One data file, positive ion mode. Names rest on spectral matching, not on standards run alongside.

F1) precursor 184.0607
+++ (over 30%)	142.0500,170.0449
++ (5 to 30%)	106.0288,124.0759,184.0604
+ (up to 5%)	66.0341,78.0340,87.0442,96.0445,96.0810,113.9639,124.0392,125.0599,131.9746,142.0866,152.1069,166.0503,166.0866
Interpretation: Likely formula C8H9NO4 ([M+H]+, ion C8H10NO4+). Class: Pyridines and derivatives. Confidence 0.99. Retention time: 248 s.
Ranked candidates for C8H9NO4 [M+H]+: 16% methyl 5-(dihydroxymethyl)pyridine-2-carboxylate, COC(=O)c1ccc(C(O)O)cn1 | 84% not listed
Assigned peaks: 184.0604 = C8H10NO4+ (precursor) | 170.0449 = C7H8NO4+ loss of CH2 | 142.0500 = C6H8NO3+ loss of C2H2O | 106.0288 = C6H4NO+ loss of C2H6O3

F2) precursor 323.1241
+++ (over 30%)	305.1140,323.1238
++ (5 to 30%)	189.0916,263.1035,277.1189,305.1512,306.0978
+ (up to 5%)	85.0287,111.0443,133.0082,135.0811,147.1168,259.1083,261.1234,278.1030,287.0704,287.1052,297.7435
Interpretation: Likely formula C15H18N2O6 ([M+H]+, ion C15H19N2O6+). Confidence 0.78. Retention time: 250 s.
Assigned peaks: 323.1238 = C15H19N2O6+ (precursor) | 306.0978 = C15H16NO6+ loss of NH3 | 305.1140 = C15H17N2O5+ loss of H2O | 278.1030 = C14H16NO5+ loss of CH3NO | 277.1189 = C14H17N2O4+ loss of CH2O2 | 263.1035 = C13H15N2O4+ loss of C2H4O2 | 261.1234 = C14H17N2O3+ loss of CH2O3 | 259.1083 = C14H15N2O3+ loss of CH2O2 + H2O | 189.0916 = C12H13O2+ | 147.1168 = C11H15+ | 135.0811 = C9H11O+ | 111.0443 = C6H7O2+ | 85.0287 = C4H5O2+

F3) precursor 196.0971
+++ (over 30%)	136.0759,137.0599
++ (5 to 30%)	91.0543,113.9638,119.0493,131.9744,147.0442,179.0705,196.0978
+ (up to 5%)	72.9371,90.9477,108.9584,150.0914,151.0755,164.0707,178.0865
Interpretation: Neutral formula C10H13NO3 ([M+H]+); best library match Tyrosine methyl ester, SMILES COC(=O)C(N)Cc1ccc(O)cc1. Regioisomers cannot be ruled out by MS2. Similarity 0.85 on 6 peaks. Retention time: 251 s.
Assigned peaks: 196.0978 = C10H14NO3+ (precursor) | 179.0705 = C10H11O3+ loss of NH3 | 151.0755 = C9H11O2+ loss of CH3NO | 147.0442 = C9H7O2+ loss of CH7NO | 137.0599 = C8H9O2+ loss of C2H5NO | 136.0759 = C8H10NO+ tyrosine immonium | 119.0493 = C8H7O+ loss of C2H7NO2 | 91.0543 = C7H7+ benzyl/tropylium

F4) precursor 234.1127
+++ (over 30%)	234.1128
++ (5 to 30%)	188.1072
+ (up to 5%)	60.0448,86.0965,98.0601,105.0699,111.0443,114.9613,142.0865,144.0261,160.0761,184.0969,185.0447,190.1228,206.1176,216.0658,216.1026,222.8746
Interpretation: The ion is C13H16NO3+. Confidence 0.97. Retention time: 244 s.
Assigned peaks: 234.1128 = C13H16NO3+ (precursor) | 216.1026 = C13H14NO2+ loss of H2O | 206.1176 = C12H16NO2+ loss of CO | 190.1228 = C12H16NO+ loss of CO2 | 188.1072 = C12H14NO+ loss of CH2O2 | 184.0969 = C9H14NO3+ loss of C4H2 | 160.0761 = C10H10NO+ loss of C3H6O2 | 142.0865 = C7H12NO2+ loss of C6H4O | 111.0443 = C6H7O2+ | 105.0699 = C8H9+ | 98.0601 = C5H8NO+ | 86.0965 = C5H12N+ | 60.0448 = C2H6NO+

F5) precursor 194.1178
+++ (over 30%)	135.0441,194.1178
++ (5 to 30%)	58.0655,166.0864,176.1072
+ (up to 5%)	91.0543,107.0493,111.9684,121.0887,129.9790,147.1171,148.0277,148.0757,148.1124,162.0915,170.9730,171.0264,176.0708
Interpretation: The ion is C11H16NO2+. Confidence 1.00. Retention time: 240 s.
Assigned peaks: 194.1178 = C11H16NO2+ (precursor) | 176.1072 = C11H14NO+ loss of H2O | 166.0864 = C9H12NO2+ loss of C2H4 | 148.1124 = C10H14N+ loss of CH2O2 | 148.0757 = C9H10NO+ loss of C2H6O | 135.0441 = C8H7O2+ loss of C3H9N | 107.0493 = C7H7O+ loss of C4H9NO | 91.0543 = C7H7+ | 58.0655 = C3H8N+

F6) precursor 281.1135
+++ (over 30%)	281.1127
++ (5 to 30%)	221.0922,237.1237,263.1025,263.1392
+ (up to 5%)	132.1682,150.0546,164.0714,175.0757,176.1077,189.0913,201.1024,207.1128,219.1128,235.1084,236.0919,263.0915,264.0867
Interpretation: Likely formula C13H16N2O5 ([M+H]+, ion C13H17N2O5+). Confidence 0.94. Retention time: 251 s.
Ranked candidates for C13H16N2O5 [M+H]+: 14% Asp-Phe, NC(CC(=O)O)C(=O)NC(Cc1ccccc1)C(=O)O | 86% not listed
Assigned peaks: 281.1127 = C13H17N2O5+ (precursor) | 264.0867 = C13H14NO5+ loss of NH3 | 263.1025 = C13H15N2O4+ loss of H2O | 237.1237 = C12H17N2O3+ loss of CO2 | 236.0919 = C12H14NO4+ loss of CH3NO | 235.1084 = C12H15N2O3+ loss of CH2O2 | 221.0922 = C11H13N2O3+ loss of C2H4O2 | 219.1128 = C12H15N2O2+ loss of CH2O3 | 207.1128 = C11H15N2O2+ loss of C2H2O3 | 201.1024 = C12H13N2O+ loss of CH4O4 | 189.0913 = C12H13O2+ loss of CH4N2O3 | 176.1077 = C11H14NO+ | 175.0757 = C11H11O2+ | 164.0714 = C9H10NO2+ | 150.0546 = C8H8NO2+

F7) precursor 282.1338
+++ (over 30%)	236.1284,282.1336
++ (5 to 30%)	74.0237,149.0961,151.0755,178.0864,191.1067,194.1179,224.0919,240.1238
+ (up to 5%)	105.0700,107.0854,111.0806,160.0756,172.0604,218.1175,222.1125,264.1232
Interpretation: Likely formula C14H19NO5 ([M+H]+, ion C14H20NO5+). Confidence 0.94. Retention time: 242 s.
Ranked candidates for C14H19NO5 [M+H]+: 22% CC(=O)C=CC=C(C)C1CNC(C(=O)O)C1CC(=O)O (in silico) | 78% not listed
Assigned peaks: 282.1336 = C14H20NO5+ (precursor) | 264.1232 = C14H18NO4+ loss of H2O | 240.1238 = C12H18NO4+ loss of C2H2O | 236.1284 = C13H18NO3+ loss of CH2O2 | 224.0919 = C11H14NO4+ loss of C3H6O | 222.1125 = C12H16NO3+ loss of C2H4O2 | 218.1175 = C13H16NO2+ loss of CH2O2 + H2O | 194.1179 = C11H16NO2+ loss of C3H4O3 | 191.1067 = C12H15O2+ loss of C2H5NO3 | 178.0864 = C10H12NO2+ | 172.0604 = C7H10NO4+ | 160.0756 = C10H10NO+ | 151.0755 = C9H11O2+ | 149.0961 = C10H13O+ | 111.0806 = C7H11O+ | 107.0854 = C8H11+ | 105.0700 = C8H9+ | 74.0237 = C2H4NO2+

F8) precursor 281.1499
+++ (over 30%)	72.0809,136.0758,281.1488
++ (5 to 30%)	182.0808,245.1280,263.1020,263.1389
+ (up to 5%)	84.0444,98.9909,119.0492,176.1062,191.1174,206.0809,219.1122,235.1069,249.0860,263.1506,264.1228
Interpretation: The ion is C14H21N2O4+. Confidence 1.00. Retention time: 242 s.
Assigned peaks: 281.1488 = C14H21N2O4+ (precursor) | 264.1228 = C14H18NO4+ loss of NH3 | 263.1389 = C14H19N2O3+ loss of H2O | 245.1280 = C14H17N2O2+ loss of 2 H2O | 235.1069 = C12H15N2O3+ loss of C2H6O | 219.1122 = C12H15N2O2+ loss of C2H6O2 | 206.0809 = C11H12NO3+ loss of C3H9NO | 191.1174 = C11H15N2O+ loss of C3H6O3 | 182.0808 = C9H12NO3+ loss of C5H9NO | 176.1062 = C11H14NO+ | 136.0758 = C8H10NO+ | 119.0492 = C8H7O+ | 84.0444 = C4H6NO+ | 72.0809 = C4H10N+

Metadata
Listed for the study as a whole: Synechococcus, environmental samples
Acquired on: Q Exactive
Preparation in this study: Positive mode LC-MS/MS on a Q Exactive; marine dissolved organic matter and algal extracts.
Method: positive mode MS/MS, Q Exactive
Dataset: DOM Interlab-LCMS 2021 - lab22
MassIVE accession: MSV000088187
